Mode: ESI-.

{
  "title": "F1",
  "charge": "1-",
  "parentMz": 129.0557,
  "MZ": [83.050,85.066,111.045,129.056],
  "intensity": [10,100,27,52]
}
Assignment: Composition C6H9O3-; not identified further. CE 27.5.
Peaks: 83.050 = C5H7O- (loss of CH2O2); 85.066 = C5H9O- (loss of CO2); 111.045 = C6H7O2- (loss of H2O); 129.056 = precursor

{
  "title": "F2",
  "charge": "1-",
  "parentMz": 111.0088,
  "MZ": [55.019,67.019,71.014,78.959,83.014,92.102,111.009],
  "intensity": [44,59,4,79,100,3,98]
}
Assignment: C5H3O3-; most likely C5H4O3 as [M-H]-. No structure assigned. CE 27.5.
Peaks: 55.019 = C3H3O- (loss of C2O2); 67.019 = C4H3O- (loss of CO2); 83.014 = C4H3O2- (loss of CO); 111.009 = precursor
Candidates for C5H4O3 [M-H]-, with the chance of each: 3-hydroxy-2H-pyran-2-one, O=c1occcc1O (0.30); 5-hydroxyfuran-2-carbaldehyde, O=Cc1ccc(O)o1 (0.11); 3-hydroxyfuran-2-carbaldehyde, O=Cc1occc1O (0.06); 5-hydroxypyran-2-one, O=c1ccc(O)co1 (0.05); 5-hydroxycyclopent-3-ene-1,2-dione, O=C1C=CC(O)C1=O (in silico) (0.03); something else (0.45)

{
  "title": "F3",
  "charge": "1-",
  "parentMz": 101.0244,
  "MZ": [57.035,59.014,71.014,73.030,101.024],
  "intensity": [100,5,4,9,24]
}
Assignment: C4H5O3-; most likely C4H6O3 as [M-H]-. No structure assigned. CE 27.5.
Peaks: 57.035 = C3H5O- (loss of CO2); 59.014 = C2H3O2- (loss of C2H2O); 71.014 = C3H3O2- (loss of CH2O); 73.030 = C3H5O2- (loss of CO); 101.024 = precursor
Candidates for C4H6O3 [M-H]-, with the chance of each: T-HCA, O=C(O)C=CCO (0.30); 2-methyloxirane-2-carboxylic acid, CC1(C(=O)O)CO1 (0.06); something else (0.64)

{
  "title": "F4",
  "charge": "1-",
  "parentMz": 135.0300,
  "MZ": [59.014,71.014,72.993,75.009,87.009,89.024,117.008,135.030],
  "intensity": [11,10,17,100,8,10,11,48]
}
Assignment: [M-H]-, C4H8O5, O=C(O)C(O)C(O)CO, Threonic acid [level 2] No standard was run, so an isomer is possible. CE 27.5.
Peaks: 59.014 = C2H3O2- acetate or sugar cross-ring ion; 71.014 = C3H3O2- (loss of CH2O2 + H2O); 72.993 = C2HO3- (loss of C2H6O2); 75.009 = C2H3O3- (loss of C2H4O2); 87.009 = C3H3O3- (loss of CH4O2); 89.024 = C3H5O3- (loss of CH2O2); 135.030 = precursor

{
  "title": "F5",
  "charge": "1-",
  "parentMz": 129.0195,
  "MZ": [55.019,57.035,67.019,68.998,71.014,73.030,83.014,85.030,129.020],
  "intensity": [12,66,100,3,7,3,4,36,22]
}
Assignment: C5H5O4-; most likely C5H6O4 as [M-H]-. No structure assigned. CE 27.5.
Peaks: 55.019 = C3H3O- (loss of C2H2O3); 57.035 = C3H5O- (loss of C2O3); 67.019 = C4H3O- (loss of CH2O3); 71.014 = C3H3O2- (loss of C2H2O2); 85.030 = C4H5O2- (loss of CO2); 129.020 = precursor

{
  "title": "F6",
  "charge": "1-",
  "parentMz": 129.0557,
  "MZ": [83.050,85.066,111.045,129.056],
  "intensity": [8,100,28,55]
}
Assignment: Composition C6H9O3-; not identified further. CE 27.5.
Peaks: 83.050 = C5H7O- (loss of CH2O2); 85.066 = C5H9O- (loss of CO2); 111.045 = C6H7O2- (loss of H2O); 129.056 = precursor

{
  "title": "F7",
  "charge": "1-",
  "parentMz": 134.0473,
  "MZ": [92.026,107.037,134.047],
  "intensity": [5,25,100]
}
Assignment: [M-H]- of C5H5N5: Adenine, Nc1nc[nH]c2ncnc1-2. CE 27.5.
Peaks: 92.026 = C4H2N3- (loss of CH2N2); 107.037 = C4H3N4- (loss of HCN); 134.047 = precursor
Candidates for C5H5N5 [M-H]-, with the chance of each: Adenine, Nc1nc[nH]c2ncnc1-2 (0.94); something else (0.06)

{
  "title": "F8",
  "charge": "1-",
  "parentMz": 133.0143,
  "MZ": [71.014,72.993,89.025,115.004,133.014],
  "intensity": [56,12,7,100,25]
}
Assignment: Composition C4H5O5-; not identified further. Class: Hydroxy acids and derivatives. CE 27.5.
Peaks: 71.014 = C3H3O2- (loss of CH2O3); 72.993 = C2HO3- (loss of C2H4O2); 89.025 = C3H5O3- (loss of CO2); 115.004 = C4H3O4- (loss of H2O); 133.014 = precursor

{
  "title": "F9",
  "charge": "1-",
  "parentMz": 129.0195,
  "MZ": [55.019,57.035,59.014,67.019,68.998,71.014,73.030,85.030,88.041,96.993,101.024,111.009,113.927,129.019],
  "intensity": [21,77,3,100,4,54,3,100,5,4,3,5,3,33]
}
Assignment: C5H5O4-; most likely C5H6O4 as [M-H]-. No structure assigned. CE 27.5.
Peaks: 55.019 = C3H3O- (loss of C2H2O3); 57.035 = C3H5O- (loss of C2O3); 67.019 = C4H3O- (loss of CH2O3); 71.014 = C3H3O2- (loss of C2H2O2); 85.030 = C4H5O2- (loss of CO2); 111.009 = C5H3O3- (loss of H2O); 129.019 = precursor

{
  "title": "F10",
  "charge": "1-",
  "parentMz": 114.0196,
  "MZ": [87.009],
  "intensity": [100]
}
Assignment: C4H4NO3-; most likely C4H5NO3 as [M-H]-. No structure assigned. CE 27.5.
Peaks: 87.009 = C3H3O3- (loss of HCN)
Candidates for C4H5NO3 [M-H]-, with the chance of each: N-Hydroxysuccinimide, O=C1CCC(=O)N1O (0.34); Maleamic acid, NC(=O)C=CC(=O)O (0.07); something else (0.59)

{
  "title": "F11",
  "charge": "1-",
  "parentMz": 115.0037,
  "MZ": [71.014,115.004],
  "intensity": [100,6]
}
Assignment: C4H3O4-; most likely C4H4O4 as [M-H]-. No structure assigned. CE 27.5.
Peaks: 71.014 = C3H3O2- (loss of CO2); 115.004 = precursor
Candidates for C4H4O4 [M-H]-, with the chance of each: Fumaric acid, O=C(O)C=CC(=O)O (0.22); 3-hydroxy-4-oxobut-2-enoic acid, O=CC(O)=CC(=O)O (0.05); something else (0.73)

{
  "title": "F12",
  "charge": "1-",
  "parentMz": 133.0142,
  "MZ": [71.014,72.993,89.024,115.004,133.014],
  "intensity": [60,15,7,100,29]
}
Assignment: Neutral formula C4H6O5 ([M-H]-); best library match Malic acid, SMILES O=C(O)CC(O)C(=O)O. Isomers are not excluded. CE 27.5.
Peaks: 71.014 = C3H3O2- (loss of CH2O3); 72.993 = C2HO3- (loss of C2H4O2); 89.024 = C3H5O3- (loss of CO2); 115.004 = C4H3O4- (loss of H2O); 133.014 = precursor

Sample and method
Study organism: Prunus persica
Acquired on: Q Exactive
Project: Reference metabolome of Prunus persica, several tissues, redundant spectra removed
